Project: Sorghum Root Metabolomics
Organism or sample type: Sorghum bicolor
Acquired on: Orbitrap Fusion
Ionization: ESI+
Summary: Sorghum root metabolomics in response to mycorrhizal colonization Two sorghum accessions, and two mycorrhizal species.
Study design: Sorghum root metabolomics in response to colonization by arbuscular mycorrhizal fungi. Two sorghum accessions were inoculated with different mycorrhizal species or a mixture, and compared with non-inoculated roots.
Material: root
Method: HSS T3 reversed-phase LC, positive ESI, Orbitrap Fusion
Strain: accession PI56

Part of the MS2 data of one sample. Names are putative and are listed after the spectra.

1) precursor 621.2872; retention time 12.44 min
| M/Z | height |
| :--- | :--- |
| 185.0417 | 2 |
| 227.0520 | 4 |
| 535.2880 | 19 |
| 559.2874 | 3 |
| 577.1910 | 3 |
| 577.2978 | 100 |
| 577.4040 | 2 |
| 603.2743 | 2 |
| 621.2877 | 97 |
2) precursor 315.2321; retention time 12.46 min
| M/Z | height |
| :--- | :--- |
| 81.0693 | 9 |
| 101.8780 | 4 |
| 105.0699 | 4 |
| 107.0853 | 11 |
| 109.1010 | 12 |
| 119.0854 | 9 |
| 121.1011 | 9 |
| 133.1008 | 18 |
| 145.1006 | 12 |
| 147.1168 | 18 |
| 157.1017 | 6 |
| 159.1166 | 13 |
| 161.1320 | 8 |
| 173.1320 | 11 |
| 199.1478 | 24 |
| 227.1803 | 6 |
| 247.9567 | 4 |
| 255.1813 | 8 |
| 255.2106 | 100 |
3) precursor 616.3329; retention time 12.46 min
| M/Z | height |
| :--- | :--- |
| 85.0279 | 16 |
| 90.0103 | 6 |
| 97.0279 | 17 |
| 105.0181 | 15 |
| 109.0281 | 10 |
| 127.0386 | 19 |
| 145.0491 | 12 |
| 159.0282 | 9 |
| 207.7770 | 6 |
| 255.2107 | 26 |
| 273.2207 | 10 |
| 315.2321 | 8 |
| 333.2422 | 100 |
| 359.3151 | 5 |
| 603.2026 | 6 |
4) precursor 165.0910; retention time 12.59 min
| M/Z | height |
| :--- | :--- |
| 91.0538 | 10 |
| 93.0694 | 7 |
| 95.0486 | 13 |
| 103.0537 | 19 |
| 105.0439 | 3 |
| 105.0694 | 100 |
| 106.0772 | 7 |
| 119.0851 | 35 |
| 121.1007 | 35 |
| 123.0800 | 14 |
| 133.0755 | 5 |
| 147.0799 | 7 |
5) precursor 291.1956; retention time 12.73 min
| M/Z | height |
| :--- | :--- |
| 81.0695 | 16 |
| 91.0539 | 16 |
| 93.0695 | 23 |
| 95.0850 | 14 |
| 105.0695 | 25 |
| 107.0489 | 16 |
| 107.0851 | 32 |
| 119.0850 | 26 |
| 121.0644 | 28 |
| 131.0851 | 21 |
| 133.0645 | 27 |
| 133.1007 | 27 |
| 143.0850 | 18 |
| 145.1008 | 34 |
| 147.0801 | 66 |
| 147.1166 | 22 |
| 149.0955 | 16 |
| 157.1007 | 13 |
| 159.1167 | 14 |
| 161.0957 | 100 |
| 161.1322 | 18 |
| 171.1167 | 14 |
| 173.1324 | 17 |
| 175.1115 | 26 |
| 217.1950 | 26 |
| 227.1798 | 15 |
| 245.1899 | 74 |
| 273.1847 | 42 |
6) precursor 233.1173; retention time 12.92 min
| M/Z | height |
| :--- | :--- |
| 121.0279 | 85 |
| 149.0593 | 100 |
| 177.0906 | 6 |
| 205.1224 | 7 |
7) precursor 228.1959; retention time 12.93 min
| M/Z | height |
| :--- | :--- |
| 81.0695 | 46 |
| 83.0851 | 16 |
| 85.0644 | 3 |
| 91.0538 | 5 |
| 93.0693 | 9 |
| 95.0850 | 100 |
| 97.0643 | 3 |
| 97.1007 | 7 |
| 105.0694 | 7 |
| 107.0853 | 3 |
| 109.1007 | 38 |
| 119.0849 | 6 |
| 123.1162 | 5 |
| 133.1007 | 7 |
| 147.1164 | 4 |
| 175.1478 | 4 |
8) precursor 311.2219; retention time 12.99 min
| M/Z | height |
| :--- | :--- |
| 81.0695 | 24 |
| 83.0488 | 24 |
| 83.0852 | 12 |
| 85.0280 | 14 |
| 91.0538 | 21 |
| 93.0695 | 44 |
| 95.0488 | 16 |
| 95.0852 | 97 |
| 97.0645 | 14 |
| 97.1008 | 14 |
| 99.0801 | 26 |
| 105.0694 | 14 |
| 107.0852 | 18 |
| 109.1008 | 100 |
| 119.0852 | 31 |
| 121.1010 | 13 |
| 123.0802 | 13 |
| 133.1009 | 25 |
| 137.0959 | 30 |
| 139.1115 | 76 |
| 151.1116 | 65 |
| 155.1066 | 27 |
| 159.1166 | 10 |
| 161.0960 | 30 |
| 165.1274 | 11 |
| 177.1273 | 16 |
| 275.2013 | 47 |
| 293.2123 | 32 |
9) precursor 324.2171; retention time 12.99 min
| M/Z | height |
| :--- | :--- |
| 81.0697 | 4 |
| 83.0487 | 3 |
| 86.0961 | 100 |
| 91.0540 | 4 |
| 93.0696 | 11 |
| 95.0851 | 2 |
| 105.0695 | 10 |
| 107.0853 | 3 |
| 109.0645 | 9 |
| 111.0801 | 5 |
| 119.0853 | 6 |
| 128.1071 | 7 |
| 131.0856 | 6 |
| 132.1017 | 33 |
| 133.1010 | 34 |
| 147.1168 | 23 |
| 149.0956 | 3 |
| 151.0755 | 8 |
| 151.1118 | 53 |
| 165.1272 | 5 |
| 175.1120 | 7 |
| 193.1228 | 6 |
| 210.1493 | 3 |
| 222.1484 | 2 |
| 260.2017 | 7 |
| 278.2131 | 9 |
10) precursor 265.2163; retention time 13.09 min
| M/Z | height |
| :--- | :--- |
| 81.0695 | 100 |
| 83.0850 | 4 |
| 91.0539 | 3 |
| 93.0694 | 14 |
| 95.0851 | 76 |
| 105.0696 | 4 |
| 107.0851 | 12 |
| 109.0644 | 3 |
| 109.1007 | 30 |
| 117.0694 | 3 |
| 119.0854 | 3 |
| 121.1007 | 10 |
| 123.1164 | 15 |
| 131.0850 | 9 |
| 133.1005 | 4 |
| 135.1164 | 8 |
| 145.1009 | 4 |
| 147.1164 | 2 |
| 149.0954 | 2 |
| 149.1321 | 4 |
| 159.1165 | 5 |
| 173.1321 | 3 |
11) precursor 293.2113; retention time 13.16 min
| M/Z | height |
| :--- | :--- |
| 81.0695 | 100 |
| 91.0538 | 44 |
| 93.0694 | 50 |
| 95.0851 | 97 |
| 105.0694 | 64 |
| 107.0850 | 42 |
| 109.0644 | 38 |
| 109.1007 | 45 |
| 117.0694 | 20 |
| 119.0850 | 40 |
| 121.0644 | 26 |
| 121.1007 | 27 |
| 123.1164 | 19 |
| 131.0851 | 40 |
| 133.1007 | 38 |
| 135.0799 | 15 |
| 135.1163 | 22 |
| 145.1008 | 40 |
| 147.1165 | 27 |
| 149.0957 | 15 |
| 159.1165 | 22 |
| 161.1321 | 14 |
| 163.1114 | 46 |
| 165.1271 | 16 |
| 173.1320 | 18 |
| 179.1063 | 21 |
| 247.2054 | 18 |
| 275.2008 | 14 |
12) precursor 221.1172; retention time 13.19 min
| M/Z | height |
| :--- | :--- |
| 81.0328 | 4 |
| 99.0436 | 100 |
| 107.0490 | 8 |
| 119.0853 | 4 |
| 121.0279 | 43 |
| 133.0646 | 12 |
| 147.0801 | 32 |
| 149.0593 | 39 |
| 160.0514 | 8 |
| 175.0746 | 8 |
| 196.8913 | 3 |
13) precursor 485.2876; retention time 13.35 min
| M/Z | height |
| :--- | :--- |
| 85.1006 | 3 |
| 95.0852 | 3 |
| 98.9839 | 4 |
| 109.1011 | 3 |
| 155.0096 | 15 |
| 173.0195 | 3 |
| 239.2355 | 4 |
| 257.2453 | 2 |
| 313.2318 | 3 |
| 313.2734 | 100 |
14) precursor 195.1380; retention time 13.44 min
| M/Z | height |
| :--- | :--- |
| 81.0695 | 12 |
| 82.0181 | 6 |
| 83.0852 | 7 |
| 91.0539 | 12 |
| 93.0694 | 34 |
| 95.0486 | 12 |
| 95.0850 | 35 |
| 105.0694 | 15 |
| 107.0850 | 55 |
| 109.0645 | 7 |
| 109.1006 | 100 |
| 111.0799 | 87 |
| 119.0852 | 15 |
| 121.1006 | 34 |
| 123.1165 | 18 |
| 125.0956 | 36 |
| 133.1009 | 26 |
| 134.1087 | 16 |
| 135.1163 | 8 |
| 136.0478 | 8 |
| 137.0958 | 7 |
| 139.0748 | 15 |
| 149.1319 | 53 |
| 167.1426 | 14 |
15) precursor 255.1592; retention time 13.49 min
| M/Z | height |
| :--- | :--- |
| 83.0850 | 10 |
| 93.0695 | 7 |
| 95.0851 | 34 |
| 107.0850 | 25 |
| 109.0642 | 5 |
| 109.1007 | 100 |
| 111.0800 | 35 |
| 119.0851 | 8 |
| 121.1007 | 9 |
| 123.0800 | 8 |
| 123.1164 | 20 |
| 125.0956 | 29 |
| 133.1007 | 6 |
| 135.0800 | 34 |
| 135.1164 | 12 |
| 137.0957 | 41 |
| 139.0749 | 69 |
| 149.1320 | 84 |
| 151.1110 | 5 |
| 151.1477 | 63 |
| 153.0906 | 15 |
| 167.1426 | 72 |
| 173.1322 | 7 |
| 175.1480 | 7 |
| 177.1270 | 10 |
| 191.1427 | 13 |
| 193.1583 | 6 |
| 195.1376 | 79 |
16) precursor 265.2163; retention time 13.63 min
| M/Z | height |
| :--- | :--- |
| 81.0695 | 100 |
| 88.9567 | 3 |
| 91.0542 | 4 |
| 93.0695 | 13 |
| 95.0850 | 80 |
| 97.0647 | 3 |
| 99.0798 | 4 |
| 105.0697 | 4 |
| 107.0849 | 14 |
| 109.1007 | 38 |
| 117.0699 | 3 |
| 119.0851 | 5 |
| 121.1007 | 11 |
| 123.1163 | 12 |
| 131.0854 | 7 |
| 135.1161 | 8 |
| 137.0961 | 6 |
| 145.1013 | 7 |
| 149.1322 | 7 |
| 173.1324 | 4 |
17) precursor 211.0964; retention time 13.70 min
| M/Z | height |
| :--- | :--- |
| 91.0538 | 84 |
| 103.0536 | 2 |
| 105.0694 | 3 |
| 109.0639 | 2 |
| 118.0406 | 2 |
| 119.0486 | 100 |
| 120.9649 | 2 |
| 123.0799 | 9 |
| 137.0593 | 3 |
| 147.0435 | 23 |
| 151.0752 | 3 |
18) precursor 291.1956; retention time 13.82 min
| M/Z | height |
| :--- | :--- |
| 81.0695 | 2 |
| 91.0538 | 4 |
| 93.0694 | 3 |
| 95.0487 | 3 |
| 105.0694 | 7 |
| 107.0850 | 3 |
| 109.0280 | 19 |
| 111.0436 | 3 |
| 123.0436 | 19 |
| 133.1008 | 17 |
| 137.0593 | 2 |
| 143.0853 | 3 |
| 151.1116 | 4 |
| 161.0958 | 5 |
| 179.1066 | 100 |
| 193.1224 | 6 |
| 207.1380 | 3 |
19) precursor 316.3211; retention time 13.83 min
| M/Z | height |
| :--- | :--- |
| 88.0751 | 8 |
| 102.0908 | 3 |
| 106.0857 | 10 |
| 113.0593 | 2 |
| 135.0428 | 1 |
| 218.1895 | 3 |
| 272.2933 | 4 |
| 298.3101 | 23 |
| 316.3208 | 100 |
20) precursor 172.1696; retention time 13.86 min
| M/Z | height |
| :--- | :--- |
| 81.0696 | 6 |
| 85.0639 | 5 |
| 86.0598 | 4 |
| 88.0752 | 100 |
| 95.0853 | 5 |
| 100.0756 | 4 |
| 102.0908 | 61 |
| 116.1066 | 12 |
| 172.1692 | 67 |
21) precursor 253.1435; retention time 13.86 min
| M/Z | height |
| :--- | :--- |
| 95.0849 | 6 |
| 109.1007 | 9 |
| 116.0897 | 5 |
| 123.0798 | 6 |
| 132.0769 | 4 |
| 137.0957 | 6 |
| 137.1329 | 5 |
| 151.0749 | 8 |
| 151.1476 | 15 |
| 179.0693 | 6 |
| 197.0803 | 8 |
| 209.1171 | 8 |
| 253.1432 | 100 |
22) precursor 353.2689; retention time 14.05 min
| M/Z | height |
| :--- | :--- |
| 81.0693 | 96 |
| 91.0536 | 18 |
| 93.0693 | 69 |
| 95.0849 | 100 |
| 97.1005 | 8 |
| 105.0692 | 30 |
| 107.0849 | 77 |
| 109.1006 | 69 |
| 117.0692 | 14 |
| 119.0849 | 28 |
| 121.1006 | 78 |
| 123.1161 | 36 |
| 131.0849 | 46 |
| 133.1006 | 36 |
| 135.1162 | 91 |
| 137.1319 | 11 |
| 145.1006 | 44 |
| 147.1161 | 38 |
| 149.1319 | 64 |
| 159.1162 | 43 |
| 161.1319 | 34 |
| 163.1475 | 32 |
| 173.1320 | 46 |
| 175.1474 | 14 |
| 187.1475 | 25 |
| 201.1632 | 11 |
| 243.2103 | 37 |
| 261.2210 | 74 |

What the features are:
1 (621.2872): C30H46NaO12+; most likely C30H46O12 as [M+Na]+. No structure assigned.
Peaks:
  227.0520 C8H12NaO6+
  535.2880 C29H43O9+
  577.2978 C29H46NaO10+
  621.2877 C30H46NaO12+ precursor
2 (315.2321): The ion is C21H31O2+.
Peaks:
  81.0693 C6H9+
  105.0699 C8H9+
  107.0853 C8H11+
  109.1010 C8H13+
  119.0854 C9H11+
  121.1011 C9H13+
  133.1008 C10H13+
  145.1006 C11H13+
  147.1168 C11H15+
  159.1166 C12H15+
  161.1320 C12H17+
  173.1320 C13H17+
  199.1478 C15H19+
  255.2106 C19H27+
3 (616.3329): C30H50NO12+; most likely C30H46O12 as [M+NH4]+. No structure assigned. Likely class: Prenol lipids.
Peaks:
  85.0279 C4H5O2+
  97.0279 C5H5O2+
  105.0181 C3H5O4+
  109.0281 C6H5O2+
  127.0386 C6H7O3+
  145.0491 C6H9O4+
  159.0282 C6H7O5+
  255.2107 C19H27+
  273.2207 C19H29O+
  333.2422 C21H33O3+
  359.3151 C21H43O4+
4 (165.0910): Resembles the [M+H]+ spectrum of 6-Methylcoumarin (Cc1ccc2oc(=O)ccc2c1, m/z 161.0597); the precursor differs by +H4. Ion C10H13O2+, neutral C10H12O2. Probably four more hydrogens; the site is not known. The link is tentative.
Peaks:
  91.0538 C7H7+
  95.0486 C6H7O+
  103.0537 C8H7+
  105.0694 C8H9+
  119.0851 C9H11+
  121.1007 C9H13+
5 (291.1956): The ion is C18H27O3+.
Peaks:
  81.0695 C6H9+
  91.0539 C7H7+
  93.0695 C7H9+
  95.0850 C7H11+
  105.0695 C8H9+
  107.0489 C7H7O+
  107.0851 C8H11+
  119.0850 C9H11+
  121.0644 C8H9O+
  131.0851 C10H11+
  133.0645 C9H9O+
  133.1007 C10H13+
  143.0850 C11H11+
  145.1008 C11H13+
  147.0801 C10H11O+
  147.1166 C11H15+
  149.0955 C10H13O+
  157.1007 C12H13+
  159.1167 C12H15+
  161.0957 C11H13O+
  161.1322 C12H17+
  171.1167 C13H15+
  173.1324 C13H17+
  175.1115 C12H15O+
  217.1950 C16H25+
  245.1899 C17H25O+
  273.1847 C18H25O2+
Candidates, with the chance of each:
  0.09 CCC=CC=C1C(=O)C=CC1CCCCCCCC(=O)O as [M+H]+
  0.04 16-J1-PhytoP, CCC(O)C=CC1C(=O)C=CC1CCCCCCCC(=O)O as [M+H-H2O]+
  0.87 something else
6 (233.1173): The ion is C14H17O3+. Likely class: Organooxygen compounds.
Peaks:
  121.0279 C7H5O2+
  149.0593 C9H9O2+
  177.0906 C11H13O2+
  205.1224 C13H17O2+
7 (228.1959): The ion is C13H26NO2+.
Peaks:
  81.0695 C6H9+
  83.0851 C6H11+
  91.0538 C7H7+
  93.0693 C7H9+
  95.0850 C7H11+
  97.1007 C7H13+
  105.0694 C8H9+
  109.1007 C8H13+
  119.0849 C9H11+
  123.1162 C9H15+
  133.1007 C10H13+
  175.1478 C13H19+
8 (311.2219): The ion is C18H31O4+.
Peaks:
  81.0695 C6H9+
  83.0488 C5H7O+
  83.0852 C6H11+
  85.0280 C4H5O2+
  91.0538 C7H7+
  93.0695 C7H9+
  95.0488 C6H7O+
  95.0852 C7H11+
  97.0645 C6H9O+
  97.1008 C7H13+
  99.0801 C6H11O+
  105.0694 C8H9+
  107.0852 C8H11+
  109.1008 C8H13+
  119.0852 C9H11+
  121.1010 C9H13+
  123.0802 C8H11O+
  133.1009 C10H13+
  137.0959 C9H13O+
  139.1115 C9H15O+
  151.1116 C10H15O+
  155.1066 C9H15O2+
  159.1166 C12H15+
  161.0960 C11H13O+
  165.1274 C11H17O+
  177.1273 C12H17O+
9 (324.2171): JA-L-Ile, C18H29NO4, [M+H]+, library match (level 2). SMILES CCC=CCC1C(=O)CCC1CC(=O)NC(C(=O)O)C(C)CC No standard was run, so an isomer is possible. Compound class: Organic acids and derivatives / Carboxylic acids and derivatives.
Peaks:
  81.0697 C6H9+
  83.0487 C5H7O+
  86.0961 C5H12N+
  91.0540 C7H7+
  93.0696 C7H9+
  95.0851 C7H11+
  105.0695 C8H9+
  107.0853 C8H11+
  109.0645 C7H9O+
  111.0801 C7H11O+
  119.0853 C9H11+
  128.1071 C7H14NO+
  131.0856 C10H11+
  132.1017 C6H14NO2+
  133.1010 C10H13+
  147.1168 C11H15+
  149.0956 C10H13O+
  151.1118 C10H15O+
  165.1272 C11H17O+
  175.1120 C12H15O+
  222.1484 C13H20NO2+
10 (265.2163): The ion is C17H29O2+.
Peaks:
  81.0695 C6H9+
  93.0694 C7H9+
  95.0851 C7H11+
  105.0696 C8H9+
  107.0851 C8H11+
  109.1007 C8H13+
  121.1007 C9H13+
  123.1164 C9H15+
  131.0850 C10H11+
  135.1164 C10H15+
  145.1009 C11H13+
  149.1321 C11H17+
11 (293.2113): The ion is C18H29O3+. Likely class: Fatty Acyls.
Peaks:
  81.0695 C6H9+
  91.0538 C7H7+
  93.0694 C7H9+
  95.0851 C7H11+
  105.0694 C8H9+
  107.0850 C8H11+
  109.0644 C7H9O+
  109.1007 C8H13+
  117.0694 C9H9+
  119.0850 C9H11+
  121.0644 C8H9O+
  121.1007 C9H13+
  123.1164 C9H15+
  131.0851 C10H11+
  133.1007 C10H13+
  135.0799 C9H11O+
  135.1163 C10H15+
  145.1008 C11H13+
  147.1165 C11H15+
  149.0957 C10H13O+
  159.1165 C12H15+
  161.1321 C12H17+
  163.1114 C11H15O+
  165.1271 C11H17O+
  173.1320 C13H17+
  179.1063 C11H15O2+
  247.2054 C17H27O+
12 (221.1172): The ion is C13H17O3+.
Peaks:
  99.0436 C5H7O2+
  107.0490 C7H7O+
  119.0853 C9H11+
  121.0279 C7H5O2+
  133.0646 C9H9O+
  147.0801 C10H11O+
  149.0593 C9H9O2+
  175.0746 C11H11O2+
13 (485.2876): Level 3: C22H45O9P | [M+H]+ | LPG 16:0 or isomer. Class: lysophosphatidylglycerol.
Peaks:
  109.1011 C8H13+
  155.0096 C3H8O5P+
  173.0195 C3H10O6P+
  239.2355 C16H31O+
  313.2734 C19H37O3+
14 (195.1380): The ion is C12H19O2+. Co-elutes with 15, which gives this ion as a fragment: possibly formed in the source.
Peaks:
  81.0695 C6H9+
  83.0852 C6H11+
  91.0539 C7H7+
  93.0694 C7H9+
  95.0486 C6H7O+
  95.0850 C7H11+
  105.0694 C8H9+
  107.0850 C8H11+
  109.0645 C7H9O+
  109.1006 C8H13+
  111.0799 C7H11O+
  119.0852 C9H11+
  121.1006 C9H13+
  123.1165 C9H15+
  125.0956 C8H13O+
  133.1009 C10H13+
  134.1087 C10H14+•
  135.1163 C10H15+
  137.0958 C9H13O+
  139.0748 C8H11O2+
  149.1319 C11H17+
  167.1426 C11H19O+
15 (255.1592): The ion is C14H23O4+.
Peaks:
  83.0850 C6H11+
  93.0695 C7H9+
  95.0851 C7H11+
  107.0850 C8H11+
  109.0642 C7H9O+
  109.1007 C8H13+
  111.0800 C7H11O+
  119.0851 C9H11+
  121.1007 C9H13+
  123.0800 C8H11O+
  123.1164 C9H15+
  125.0956 C8H13O+
  133.1007 C10H13+
  135.0800 C9H11O+
  135.1164 C10H15+
  137.0957 C9H13O+
  139.0749 C8H11O2+
  149.1320 C11H17+
  151.1110 C10H15O+
  151.1477 C11H19+
  153.0906 C9H13O2+
  167.1426 C11H19O+
  173.1322 C13H17+
  175.1480 C13H19+
  177.1270 C12H17O+
  191.1427 C13H19O+
  193.1583 C13H21O+
  195.1376 C12H19O2+
16 (265.2163): The ion is C17H29O2+.
Peaks:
  81.0695 C6H9+
  93.0695 C7H9+
  95.0850 C7H11+
  105.0697 C8H9+
  107.0849 C8H11+
  109.1007 C8H13+
  119.0851 C9H11+
  121.1007 C9H13+
  123.1163 C9H15+
  131.0854 C10H11+
  135.1161 C10H15+
  137.0961 C9H13O+
  145.1013 C11H13+
  149.1322 C11H17+
17 (211.0964): C11H15O4+; most likely C11H14O4 as [M+H]+. No structure assigned.
Peaks:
  91.0538 C7H7+
  119.0486 C8H7O+
  123.0799 C8H11O+
  147.0435 C9H7O2+
Candidates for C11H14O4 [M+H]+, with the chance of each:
  0.09 methyl 3-(5-methoxy-4-oxocyclohex-2-en-1-yl)prop-2-enoate, COC(=O)C=CC1C=CC(=O)C(OC)C1
  0.04 COC(=O)C=CC1CC1C=CC(=O)OC
  0.87 something else
18 (291.1956): The ion is C18H27O3+.
Peaks:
  105.0694 C8H9+
  109.0280 C6H5O2+
  123.0436 C7H7O2+
  133.1008 C10H13+
  161.0958 C11H13O+
  179.1066 C11H15O2+
  193.1224 C12H17O2+
19 (316.3211): The ion is C19H42NO2+.
Peaks:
  272.2933 C17H38NO+
  298.3101 C19H40NO+
  316.3208 C19H42NO2+ precursor
20 (172.1696): C10H22NO+; most likely C10H21NO as [M+H]+. No structure assigned.
Peaks:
  81.0696 C6H9+
  85.0639 C5H9O+
  88.0752 C4H10NO+
  95.0853 C7H11+
  100.0756 C5H10NO+
  102.0908 C5H12NO+
  116.1066 C6H14NO+
  172.1692 C10H22NO+ precursor
Candidates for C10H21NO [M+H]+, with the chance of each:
  0.20 Decanamide, CCCCCCCCCC(N)=O
  0.80 something else
21 (253.1435): C14H21O4+; most likely C14H20O4 as [M+H]+. No structure assigned.
Peaks:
  95.0849 C7H11+
  109.1007 C8H13+
  123.0798 C8H11O+
  137.0957 C9H13O+
  137.1329 C10H17+
  151.0749 C9H11O2+
  151.1476 C11H19+
  179.0693 C10H11O3+
  197.0803 C10H13O4+
  209.1171 C12H17O3+
  253.1432 C14H21O4+ precursor
Candidates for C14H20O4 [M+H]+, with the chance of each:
  0.06 CCC(C)C(=O)C1=C(O)C(C)=C(O)C(C)(C)C1=O
  0.05 3,6-ditert-butylcyclohexane-1,2,4,5-tetrone, CC(C)(C)C1C(=O)C(=O)C(C(C)(C)C)C(=O)C1=O
  0.03 3,5-ditert-butyl-6-oxopyran-2-carboxylic acid, CC(C)(C)c1cc(C(C)(C)C)c(=O)oc1C(=O)O
  0.03 CC(C)(C)C12OC1C(=O)C1(C(C)(C)C)OC1C2=O
  0.83 something else
22 (353.2689): Lipid MG 18:3 (C21H36O4, [M+H]+); chains and positions are not fixed.
Peaks:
  81.0693 C6H9+
  91.0536 C7H7+
  93.0693 C7H9+
  95.0849 C7H11+
  97.1005 C7H13+
  105.0692 C8H9+
  107.0849 C8H11+
  109.1006 C8H13+
  117.0692 C9H9+
  119.0849 C9H11+
  121.1006 C9H13+
  123.1161 C9H15+
  131.0849 C10H11+
  133.1006 C10H13+
  135.1162 C10H15+
  137.1319 C10H17+
  145.1006 C11H13+
  147.1161 C11H15+
  149.1319 C11H17+
  159.1162 C12H15+
  161.1319 C12H17+
  163.1475 C12H19+
  173.1320 C13H17+
  175.1474 C13H19+
  187.1475 C14H19+
  243.2103 C18H27+
  261.2210 C18H29O+
